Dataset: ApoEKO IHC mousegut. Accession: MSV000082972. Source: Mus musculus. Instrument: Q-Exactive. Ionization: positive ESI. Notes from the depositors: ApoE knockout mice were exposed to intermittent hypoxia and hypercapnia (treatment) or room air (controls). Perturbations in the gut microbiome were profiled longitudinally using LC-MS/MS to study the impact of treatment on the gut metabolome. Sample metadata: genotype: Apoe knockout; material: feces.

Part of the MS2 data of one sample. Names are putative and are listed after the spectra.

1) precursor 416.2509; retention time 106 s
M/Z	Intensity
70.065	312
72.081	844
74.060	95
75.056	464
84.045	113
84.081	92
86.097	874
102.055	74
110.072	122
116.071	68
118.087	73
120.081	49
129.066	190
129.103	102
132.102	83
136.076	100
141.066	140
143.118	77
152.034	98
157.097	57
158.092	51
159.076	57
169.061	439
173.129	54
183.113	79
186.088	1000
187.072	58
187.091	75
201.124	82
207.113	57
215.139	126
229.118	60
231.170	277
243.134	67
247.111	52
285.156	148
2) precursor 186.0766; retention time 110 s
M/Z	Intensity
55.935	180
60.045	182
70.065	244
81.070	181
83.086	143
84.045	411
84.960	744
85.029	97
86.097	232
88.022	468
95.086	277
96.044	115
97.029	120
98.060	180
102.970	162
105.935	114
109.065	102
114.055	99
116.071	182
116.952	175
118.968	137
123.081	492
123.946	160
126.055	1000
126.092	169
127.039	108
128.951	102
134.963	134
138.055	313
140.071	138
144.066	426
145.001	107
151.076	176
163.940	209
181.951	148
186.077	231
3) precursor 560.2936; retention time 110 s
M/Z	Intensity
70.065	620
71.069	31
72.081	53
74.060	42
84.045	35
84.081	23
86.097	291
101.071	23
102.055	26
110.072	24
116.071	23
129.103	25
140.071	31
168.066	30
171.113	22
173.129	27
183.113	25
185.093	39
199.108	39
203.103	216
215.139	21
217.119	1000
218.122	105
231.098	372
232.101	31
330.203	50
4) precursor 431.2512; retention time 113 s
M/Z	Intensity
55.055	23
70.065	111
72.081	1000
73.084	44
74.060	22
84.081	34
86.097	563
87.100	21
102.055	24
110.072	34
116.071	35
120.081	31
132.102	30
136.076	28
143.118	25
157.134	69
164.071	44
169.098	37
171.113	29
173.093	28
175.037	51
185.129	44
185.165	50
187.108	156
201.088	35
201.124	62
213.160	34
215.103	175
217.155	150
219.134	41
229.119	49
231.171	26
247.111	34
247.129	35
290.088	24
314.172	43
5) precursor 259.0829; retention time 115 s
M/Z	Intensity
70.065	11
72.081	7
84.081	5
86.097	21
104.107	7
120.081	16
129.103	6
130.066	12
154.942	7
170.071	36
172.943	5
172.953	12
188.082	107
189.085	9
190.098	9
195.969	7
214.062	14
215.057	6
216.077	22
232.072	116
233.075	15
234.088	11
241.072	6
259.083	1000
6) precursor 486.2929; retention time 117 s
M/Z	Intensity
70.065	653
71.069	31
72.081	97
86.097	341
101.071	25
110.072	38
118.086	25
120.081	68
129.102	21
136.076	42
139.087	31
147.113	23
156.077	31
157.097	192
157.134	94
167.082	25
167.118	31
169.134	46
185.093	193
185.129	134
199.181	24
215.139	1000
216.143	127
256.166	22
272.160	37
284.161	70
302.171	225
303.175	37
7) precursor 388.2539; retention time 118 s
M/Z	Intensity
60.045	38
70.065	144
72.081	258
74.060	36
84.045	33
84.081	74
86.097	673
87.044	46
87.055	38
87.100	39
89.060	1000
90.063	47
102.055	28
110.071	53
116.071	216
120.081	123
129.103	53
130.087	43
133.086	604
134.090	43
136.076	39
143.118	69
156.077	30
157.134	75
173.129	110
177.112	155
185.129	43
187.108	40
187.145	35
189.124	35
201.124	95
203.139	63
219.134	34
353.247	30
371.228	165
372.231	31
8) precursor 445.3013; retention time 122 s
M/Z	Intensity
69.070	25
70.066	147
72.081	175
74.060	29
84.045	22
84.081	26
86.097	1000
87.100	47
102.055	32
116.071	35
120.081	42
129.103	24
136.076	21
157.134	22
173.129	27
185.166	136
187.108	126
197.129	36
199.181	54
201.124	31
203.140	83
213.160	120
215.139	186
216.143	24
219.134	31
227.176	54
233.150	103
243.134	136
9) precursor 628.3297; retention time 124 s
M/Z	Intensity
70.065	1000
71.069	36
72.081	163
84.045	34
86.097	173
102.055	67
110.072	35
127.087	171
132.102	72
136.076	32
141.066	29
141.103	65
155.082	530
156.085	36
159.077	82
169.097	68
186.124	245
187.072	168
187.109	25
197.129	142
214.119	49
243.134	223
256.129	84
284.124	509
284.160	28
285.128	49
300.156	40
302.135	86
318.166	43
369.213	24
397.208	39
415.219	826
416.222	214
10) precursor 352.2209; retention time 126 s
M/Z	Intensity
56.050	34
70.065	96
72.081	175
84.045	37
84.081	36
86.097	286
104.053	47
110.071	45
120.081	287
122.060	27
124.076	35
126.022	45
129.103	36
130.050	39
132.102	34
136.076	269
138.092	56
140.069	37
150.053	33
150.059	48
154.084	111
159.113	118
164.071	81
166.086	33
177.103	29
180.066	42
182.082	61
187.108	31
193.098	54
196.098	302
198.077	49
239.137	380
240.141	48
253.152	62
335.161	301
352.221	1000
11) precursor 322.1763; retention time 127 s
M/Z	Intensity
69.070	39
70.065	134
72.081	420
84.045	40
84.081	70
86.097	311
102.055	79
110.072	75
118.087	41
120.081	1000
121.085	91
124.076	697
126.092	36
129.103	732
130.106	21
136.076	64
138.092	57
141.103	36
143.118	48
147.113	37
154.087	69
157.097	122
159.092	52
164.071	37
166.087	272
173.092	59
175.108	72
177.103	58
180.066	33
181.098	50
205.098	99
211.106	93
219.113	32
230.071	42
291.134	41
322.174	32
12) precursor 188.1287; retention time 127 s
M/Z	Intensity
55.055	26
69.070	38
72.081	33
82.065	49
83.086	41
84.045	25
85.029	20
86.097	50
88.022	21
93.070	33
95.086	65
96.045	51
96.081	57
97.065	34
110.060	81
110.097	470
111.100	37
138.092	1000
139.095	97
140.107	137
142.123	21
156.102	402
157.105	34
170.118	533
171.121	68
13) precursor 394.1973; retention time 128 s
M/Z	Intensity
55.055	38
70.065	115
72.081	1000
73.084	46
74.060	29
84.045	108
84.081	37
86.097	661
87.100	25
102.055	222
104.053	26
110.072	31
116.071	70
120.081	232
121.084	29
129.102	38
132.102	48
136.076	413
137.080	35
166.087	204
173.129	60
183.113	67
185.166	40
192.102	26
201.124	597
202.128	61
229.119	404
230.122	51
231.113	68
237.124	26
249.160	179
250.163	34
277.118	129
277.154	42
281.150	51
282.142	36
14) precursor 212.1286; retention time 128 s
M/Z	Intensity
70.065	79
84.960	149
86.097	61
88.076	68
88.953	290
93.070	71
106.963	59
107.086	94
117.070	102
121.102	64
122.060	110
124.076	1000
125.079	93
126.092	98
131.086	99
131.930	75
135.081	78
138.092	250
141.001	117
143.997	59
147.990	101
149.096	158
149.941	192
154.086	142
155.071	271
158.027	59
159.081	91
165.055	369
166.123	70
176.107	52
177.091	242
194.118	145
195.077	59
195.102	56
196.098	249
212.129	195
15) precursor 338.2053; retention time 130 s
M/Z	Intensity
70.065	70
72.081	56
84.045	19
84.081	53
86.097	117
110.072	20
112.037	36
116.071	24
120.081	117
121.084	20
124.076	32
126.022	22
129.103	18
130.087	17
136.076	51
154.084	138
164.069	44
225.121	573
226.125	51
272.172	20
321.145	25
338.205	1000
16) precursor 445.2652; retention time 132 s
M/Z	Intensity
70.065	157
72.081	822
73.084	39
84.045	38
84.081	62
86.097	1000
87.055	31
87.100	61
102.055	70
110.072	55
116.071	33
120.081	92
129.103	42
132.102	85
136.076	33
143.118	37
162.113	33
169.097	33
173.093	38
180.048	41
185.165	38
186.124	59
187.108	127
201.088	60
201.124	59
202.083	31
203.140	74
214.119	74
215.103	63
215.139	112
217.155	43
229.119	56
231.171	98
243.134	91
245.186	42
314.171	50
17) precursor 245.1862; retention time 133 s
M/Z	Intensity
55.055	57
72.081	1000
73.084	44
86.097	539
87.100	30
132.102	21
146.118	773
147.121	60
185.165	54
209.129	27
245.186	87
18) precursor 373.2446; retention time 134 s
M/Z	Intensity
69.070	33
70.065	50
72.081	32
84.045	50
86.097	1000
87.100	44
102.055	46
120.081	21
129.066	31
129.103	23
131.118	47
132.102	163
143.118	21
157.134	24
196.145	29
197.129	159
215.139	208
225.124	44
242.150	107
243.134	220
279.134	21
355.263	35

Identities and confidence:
1 (416.2509): Likely formula C18H33N5O6 ([M+H]+, ion C18H34N5O6+).
Assigned peaks: 70.065 = C4H8N+; 72.081 = C4H10N+; 74.060 = C3H8NO+; 75.056 = C2H7N2O+; 84.045 = C4H6NO+; 84.081 = C5H10N+; 86.097 = C5H12N+; 102.055 = C4H8NO2+; 110.072 = C5H8N3+; 116.071 = C5H10NO2+; 118.087 = C5H12NO2+; 120.081 = C8H10N+; 129.066 = C5H9N2O2+; 129.103 = C6H13N2O+; 132.102 = C6H14NO2+; 136.076 = C8H10NO+; 141.066 = C6H9N2O2+; 143.118 = C7H15N2O+; 152.034 = C7H6NO3+; 157.097 = C7H13N2O2+; 158.092 = C6H12N3O2+; 159.076 = C6H11N2O3+; 169.061 = C7H9N2O3+; 173.129 = C8H17N2O2+; 183.113 = C9H15N2O2+; 186.088 = C7H12N3O3+; 187.072 = C7H11N2O4+; 201.124 = C9H17N2O3+; 207.113 = C11H15N2O2+; 215.139 = C10H19N2O3+; 229.118 = C10H17N2O4+; 231.170 = C11H23N2O3+; 243.134 = C11H19N2O4+; 285.156 = C12H21N4O4+
2 (186.0766): Ion formula C8H12NO4+; adduct and structure open. Another ion of the same compound would help confirm this.
Assigned peaks: 60.045 = C2H6NO+; 70.065 = C4H8N+; 81.070 = C6H9+; 83.086 = C6H11+; 84.045 = C4H6NO+; 85.029 = C4H5O2+; 86.097 = C5H12N+ (C3O4 lost); 95.086 = C7H11+ (CHNO4 lost); 96.044 = C5H6NO+ (C3H6O3 lost); 97.029 = C5H5O2+ (C3H7NO2 lost); 98.060 = C5H8NO+ (C3H4O3 lost); 109.065 = C7H9O+ (CH3NO3 lost); 114.055 = C5H8NO2+ (C3H4O2 lost); 116.071 = C5H10NO2+ (C3H2O2 lost); 126.055 = C6H8NO2+ (C2H4O2 lost); 127.039 = C6H7O3+ (C2H5NO lost); 138.055 = C7H8NO2+ (CH4O2 lost); 140.071 = C7H10NO2+ (CH2O2 lost); 144.066 = C6H10NO3+ (C2H2O lost); 186.077 = C8H12NO4+ precursor
3 (560.2936): Likely formula C24H41N5O10 ([M+H]+, ion C24H42N5O10+).
Assigned peaks: 70.065 = C4H8N+; 72.081 = C4H10N+; 74.060 = C3H8NO+; 86.097 = C5H12N+; 203.103 = C8H15N2O4+; 217.119 = C9H17N2O4+; 231.098 = C9H15N2O5+; 330.203 = C15H28N3O5+
Candidates for C24H41N5O10 [M+H]+, with the chance of each: CCC(C)C(NC(=O)C(CCC(=O)O)NC(=O)C(N)C(C)O)C(=O)N1CCCC1C(=O)NC(C(=O)O)C(C)O (in silico) (0.20); something else (0.80)
4 (431.2512): Likely formula C19H34N4O7 ([M+H]+, ion C19H35N4O7+).
Assigned peaks: 70.065 = C4H8N+; 72.081 = C4H10N+; 86.097 = C5H12N+; 157.134 = C8H17N2O+; 164.071 = C9H10NO2+; 185.129 = C9H17N2O2+; 185.165 = C10H21N2O+; 187.108 = C8H15N2O3+; 201.124 = C9H17N2O3+; 215.103 = C9H15N2O4+; 217.155 = C10H21N2O3+; 219.134 = C9H19N2O4+; 229.119 = C10H17N2O4+; 314.172 = C14H24N3O5+
5 (259.0829): Likely formula C12H10N4O3 ([M+H]+, ion C12H11N4O3+).
Assigned peaks: 130.066 = C9H8N+; 170.071 = C10H8N3+ (C2H3NO3 lost); 188.082 = C10H10N3O+ (C2HNO2 lost); 214.062 = C11H8N3O2+ (CH3NO lost); 215.057 = C10H7N4O2+ (C2H4O lost); 216.077 = C11H10N3O2+ (HNCO lost); 232.072 = C11H10N3O3+ (HCN lost); 241.072 = C12H9N4O2+ (H2O lost); 259.083 = C12H11N4O3+ precursor
Candidates for C12H10N4O3 [M+H]+, with the chance of each: 11-hydroxylumichrome, Cc1cc2nc3[nH]c(=O)[nH]c(=O)c3nc2cc1CO (0.17); 8-methoxy-7-methyl-1H-benzo[g]pteridine-2,4-dione, COc1cc2nc3[nH]c(=O)[nH]c(=O)c3nc2cc1C (0.04); 8-(hydroxymethyl)-7-methyl-1H-benzo[g]pteridine-2,4-dione, Cc1cc2nc3c(=O)[nH]c(=O)nc-3[nH]c2cc1CO (in silico) (0.03); something else (0.76)
6 (486.2929): Likely formula C22H39N5O7 ([M+H]+, ion C22H40N5O7+). Likely class: Polypeptides.
Assigned peaks: 70.065 = C4H8N+; 72.081 = C4H10N+; 86.097 = C5H12N+; 120.081 = C8H10N+; 136.076 = C8H10NO+; 157.097 = C7H13N2O2+; 157.134 = C8H17N2O+; 169.134 = C9H17N2O+; 185.093 = C8H13N2O3+; 185.129 = C9H17N2O2+; 215.139 = C10H19N2O3+; 284.161 = C13H22N3O4+; 302.171 = C13H24N3O5+
Candidates for C22H39N5O7 [M+H]+, with the chance of each: CC(C)CC(NC(=O)C(C)N)C(=O)NC(CO)C(=O)N1CCCC1C(=O)NC(C(=O)O)C(C)C (in silico) (0.06); CC(C)CC(N)C(=O)NC(C)C(=O)NC(CO)C(=O)N1CCCC1C(=O)NC(C(=O)O)C(C)C (in silico) (0.06); something else (0.88)
7 (388.2539): Ion formula C16H38NO9+; adduct and structure open. Likely class: Organooxygen compounds.
Assigned peaks: 87.044 = C4H7O2+; 89.060 = C4H9O2+; 133.086 = C6H13O3+; 177.112 = C8H17O4+; 371.228 = C16H35O9+ (NH3 lost)
8 (445.3013): Likely formula C21H40N4O6 ([M+H]+, ion C21H41N4O6+).
Assigned peaks: 70.066 = C4H8N+; 72.081 = C4H10N+; 86.097 = C5H12N+; 120.081 = C8H10N+; 185.166 = C10H21N2O+; 187.108 = C8H15N2O3+; 199.181 = C11H23N2O+; 203.140 = C9H19N2O3+; 213.160 = C11H21N2O2+; 215.139 = C10H19N2O3+; 227.176 = C12H23N2O2+; 233.150 = C10H21N2O4+; 243.134 = C11H19N2O4+
9 (628.3297): Likely formula C27H45N7O10 ([M+H]+, ion C27H46N7O10+).
Assigned peaks: 70.065 = C4H8N+; 72.081 = C4H10N+; 86.097 = C5H12N+; 102.055 = C4H8NO2+; 127.087 = C6H11N2O+; 132.102 = C6H14NO2+; 141.103 = C7H13N2O+; 155.082 = C7H11N2O2+; 159.077 = C6H11N2O3+; 169.097 = C8H13N2O2+; 186.124 = C8H16N3O2+; 187.072 = C7H11N2O4+; 197.129 = C10H17N2O2+; 214.119 = C9H16N3O3+; 243.134 = C11H19N2O4+; 256.129 = C11H18N3O4+; 284.124 = C12H18N3O5+; 302.135 = C12H20N3O6+; 318.166 = C13H24N3O6+; 415.219 = C18H31N4O7+
10 (352.2209): Likely formula C16H31N3O4 ([M+Na]+, ion C16H31N3NaO4+).
Assigned peaks: 56.050 = C3H6N+; 70.065 = C4H8N+; 72.081 = C4H10N+; 84.045 = C4H6NO+; 84.081 = C5H10N+; 86.097 = C5H12N+; 110.071 = C5H8N3+; 120.081 = C8H10N+; 122.060 = C7H8NO+; 124.076 = C7H10NO+; 129.103 = C6H13N2O+; 130.050 = C5H8NO3+; 132.102 = C6H14NO2+; 136.076 = C8H10NO+; 138.092 = C8H12NO+; 140.069 = C5H11NNaO2+; 150.053 = C6H9NNaO2+; 154.084 = C6H13NNaO2+; 159.113 = C7H15N2O2+; 164.071 = C9H10NO2+; 166.086 = C9H12NO2+; 177.103 = C10H13N2O+; 180.066 = C9H10NO3+; 182.082 = C9H12NO3+; 187.108 = C8H15N2O3+; 193.098 = C10H13N2O2+; 196.098 = C10H14NO3+; 198.077 = C9H12NO4+; 239.137 = C10H20N2NaO3+; 253.152 = C11H22N2NaO3+ (C5H9NO lost); 352.221 = C16H31N3NaO4+ precursor
11 (322.1763): Likely formula C16H23N3O4 ([M+H]+, ion C16H24N3O4+).
Assigned peaks: 70.065 = C4H8N+; 72.081 = C4H10N+; 84.081 = C5H10N+; 86.097 = C5H12N+; 102.055 = C4H8NO2+; 110.072 = C5H8N3+; 118.087 = C5H12NO2+; 120.081 = C8H10N+; 124.076 = C7H10NO+; 129.103 = C6H13N2O+; 136.076 = C8H10NO+; 138.092 = C8H12NO+; 143.118 = C7H15N2O+; 154.087 = C8H12NO2+; 157.097 = C7H13N2O2+; 159.092 = C10H11N2+; 166.087 = C9H12NO2+; 173.092 = C7H13N2O3+; 175.108 = C7H15N2O3+; 177.103 = C10H13N2O+; 181.098 = C9H13N2O2+; 205.098 = C11H13N2O2+; 291.134 = C15H19N2O4+ (CH5N lost); 322.174 = C16H24N3O4+ precursor
12 (188.1287): Likely formula C9H17NO3 ([M+H]+, ion C9H18NO3+).
Assigned peaks: 82.065 = C5H8N+; 83.086 = C6H11+; 86.097 = C5H12N+; 95.086 = C7H11+ (C2H7NO3 lost); 96.045 = C5H6NO+ (C4H12O2 lost); 96.081 = C6H10N+ (C3H8O3 lost); 110.060 = C6H8NO+ (C3H10O2 lost); 110.097 = C7H12N+ (C2H6O3 lost); 138.092 = C8H12NO+ (CH6O2 lost); 140.107 = C8H14NO+ (CH4O2 lost); 156.102 = C8H14NO2+ (CH4O lost); 170.118 = C9H16NO2+ (H2O lost)
13 (394.1973): [M+H]+ of C19H27N3O6. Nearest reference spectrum Glu-Val-Phe, NC(CCC(=O)O)C(=O)NC(C(=O)NC(Cc1ccccc1)C(=O)O)C(C)C; the fit is partial, so an isomer is as likely. (Organic Polymers > Polypeptides).
Assigned peaks: 55.055 = C4H7+; 70.065 = C4H8N+; 72.081 = C4H10N+; 74.060 = C3H8NO+; 84.045 = C4H6NO+; 84.081 = C5H10N+; 86.097 = C5H12N+; 102.055 = C4H8NO2+; 110.072 = C5H8N3+; 116.071 = C5H10NO2+; 120.081 = C8H10N+; 129.102 = C6H13N2O+; 136.076 = C8H10NO+; 166.087 = C9H12NO2+; 183.113 = C9H15N2O2+; 185.166 = C10H21N2O+; 201.124 = C9H17N2O3+; 229.119 = C10H17N2O4+
14 (212.1286): Ion formula C11H18NO3+; adduct and structure open.
Assigned peaks: 70.065 = C4H8N+; 86.097 = C5H12N+; 88.076 = C4H10NO+; 93.070 = C7H9+; 107.086 = C8H11+; 117.070 = C9H9+ (C2H9NO3 lost); 121.102 = C9H13+ (C2H5NO3 lost); 122.060 = C7H8NO+ (C4H10O2 lost); 124.076 = C7H10NO+ (C4H8O2 lost); 126.092 = C7H12NO+ (C4H6O2 lost); 131.086 = C10H11+ (CH7NO3 lost); 135.081 = C9H11O+ (C2H7NO2 lost); 138.092 = C8H12NO+ (C3H6O2 lost); 149.096 = C10H13O+ (CH5NO2 lost); 154.086 = C8H12NO2+ (C3H6O lost); 155.071 = C8H11O3+ (C3H7N lost); 159.081 = C11H11O+ (2 H2O + NH3 lost); 166.123 = C10H16NO+ (CH2O2 lost); 176.107 = C11H14NO+ (2 H2O lost); 177.091 = C11H13O2+ (H2O + NH3 lost); 194.118 = C11H16NO2+ (H2O lost); 195.102 = C11H15O3+ (NH3 lost); 196.098 = C10H14NO3+ (CH4 lost); 212.129 = C11H18NO3+ precursor
15 (338.2053): Likely formula C15H29N3O4 ([M+Na]+, ion C15H29N3NaO4+).
Assigned peaks: 70.065 = C4H8N+; 72.081 = C4H10N+; 84.081 = C5H10N+; 86.097 = C5H12N+; 112.037 = C3H7NNaO2+; 116.071 = C5H10NO2+; 120.081 = C8H10N+; 124.076 = C7H10NO+; 136.076 = C8H10NO+; 154.084 = C6H13NNaO2+; 164.069 = C7H11NNaO2+; 225.121 = C9H18N2NaO3+; 338.205 = C15H29N3NaO4+ precursor
16 (445.2652): Likely formula C20H36N4O7 ([M+H]+, ion C20H37N4O7+).
Assigned peaks: 70.065 = C4H8N+; 72.081 = C4H10N+; 84.081 = C5H10N+; 86.097 = C5H12N+; 102.055 = C4H8NO2+; 110.072 = C5H8N3+; 120.081 = C8H10N+; 129.103 = C6H13N2O+; 132.102 = C6H14NO2+; 186.124 = C8H16N3O2+; 187.108 = C8H15N2O3+; 201.088 = C8H13N2O4+; 201.124 = C9H17N2O3+; 203.140 = C9H19N2O3+; 214.119 = C9H16N3O3+; 215.103 = C9H15N2O4+; 215.139 = C10H19N2O3+; 217.155 = C10H21N2O3+; 229.119 = C10H17N2O4+; 231.171 = C11H23N2O3+; 243.134 = C11H19N2O4+; 245.186 = C12H25N2O3+; 314.171 = C14H24N3O5+
17 (245.1862): Likely formula C12H24N2O3 ([M+H]+, ion C12H25N2O3+). Likely class: Carboxylic acids and derivatives.
Assigned peaks: 55.055 = C4H7+; 72.081 = C4H10N+; 86.097 = C5H12N+; 146.118 = C7H16NO2+ (C5H9NO lost); 185.165 = C10H21N2O+ (C2H4O2 lost); 245.186 = C12H25N2O3+ precursor
18 (373.2446): Likely formula C17H32N4O5 ([M+H]+, ion C17H33N4O5+). Likely class: Polypeptides.
Assigned peaks: 70.065 = C4H8N+; 84.045 = C4H6NO+; 86.097 = C5H12N+; 102.055 = C4H8NO2+; 131.118 = C6H15N2O+; 132.102 = C6H14NO2+; 197.129 = C10H17N2O2+; 215.139 = C10H19N2O3+; 225.124 = C11H17N2O3+; 242.150 = C11H20N3O3+; 243.134 = C11H19N2O4+
